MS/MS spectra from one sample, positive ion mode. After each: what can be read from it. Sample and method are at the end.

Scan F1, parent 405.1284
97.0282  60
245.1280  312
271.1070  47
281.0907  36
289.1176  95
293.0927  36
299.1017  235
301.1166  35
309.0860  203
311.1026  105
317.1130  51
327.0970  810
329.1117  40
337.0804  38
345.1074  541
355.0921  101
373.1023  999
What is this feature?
C19H21N2O8+; most likely C19H20N2O8 as [M+H]+. No structure assigned. Confidence 0.86. Elutes at 5.4 min.
Peak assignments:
  97.0282 C5H5O2+
  245.1280 C14H17N2O2+ loss of C5H4O6
  271.1070 C15H15N2O3+ loss of C4H6O5
  289.1176 C15H17N2O4+ loss of C4H4O4
  299.1017 C16H15N2O4+ loss of C3H6O4
  309.0860 C17H13N2O4+ loss of C2H8O4
  311.1026 C17H15N2O4+ loss of C2H6O4
  317.1130 C16H17N2O5+ loss of C3H4O3
  327.0970 C17H15N2O5+ loss of C2H6O3
  345.1074 C17H17N2O6+ loss of C2H4O2
  355.0921 C18H15N2O6+ loss of CH6O2
  373.1023 C18H17N2O7+ loss of CH4O

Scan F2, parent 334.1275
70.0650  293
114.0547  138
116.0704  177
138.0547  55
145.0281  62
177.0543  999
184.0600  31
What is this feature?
C17H20NO6+; most likely C17H19NO6 as [M+H]+. No structure assigned. Confidence 0.99. Elutes at 5.6 min.
Ranked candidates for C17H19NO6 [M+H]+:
  COc1cc(C=CC(=O)CC(=O)N2CCCC2C(=O)O)ccc1O (in silico), p=0.14
  none of these, p=0.86
Peak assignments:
  70.0650 C4H8N+
  114.0547 C5H8NO2+
  116.0704 C5H10NO2+
  138.0547 C7H8NO2+ loss of C10H12O4
  145.0281 C9H5O2+ loss of C8H15NO4
  177.0543 C10H9O3+ loss of C7H11NO3

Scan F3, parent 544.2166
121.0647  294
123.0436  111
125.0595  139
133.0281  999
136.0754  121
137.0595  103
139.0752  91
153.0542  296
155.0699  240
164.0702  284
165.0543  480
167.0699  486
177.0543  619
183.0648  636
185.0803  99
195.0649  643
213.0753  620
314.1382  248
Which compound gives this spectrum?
Ion formula probably C28H34NO10+. Confidence 0.74. Elutes at 5.4 min.
Peak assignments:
  121.0647 C8H9O+
  123.0436 C7H7O2+
  125.0595 C7H9O2+
  133.0281 C8H5O2+
  136.0754 C8H10NO+
  137.0595 C8H9O2+
  139.0752 C8H11O2+
  153.0542 C8H9O3+
  155.0699 C8H11O3+
  164.0702 C9H10NO2+
  165.0543 C9H9O3+
  167.0699 C9H11O3+
  177.0543 C10H9O3+
  183.0648 C9H11O4+
  185.0803 C9H13O4+
  195.0649 C10H11O4+
  213.0753 C10H13O5+
  314.1382 C18H20NO4+

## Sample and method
Sample origin: Nicotiana benthamiana
Instrument: Q Exactive
Preparation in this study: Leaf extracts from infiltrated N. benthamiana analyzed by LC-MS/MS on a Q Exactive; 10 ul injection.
Study design: Kavalactone biosynthetic enzymes from Piper methysticum were transiently expressed in Nicotiana benthamiana leaves by agrobacterium infiltration, singly and in combination. Some plants were also injected with isotopically labeled cinnamic acid-d6 to trace the pathway.
Genotype: expressing PmCHS
Treatment: no labeled substrate
Material: leaf
Dataset: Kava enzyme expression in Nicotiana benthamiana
Tags: isotope labeling, Nicotiana benthamiana expression, kavalactone biosynthesis
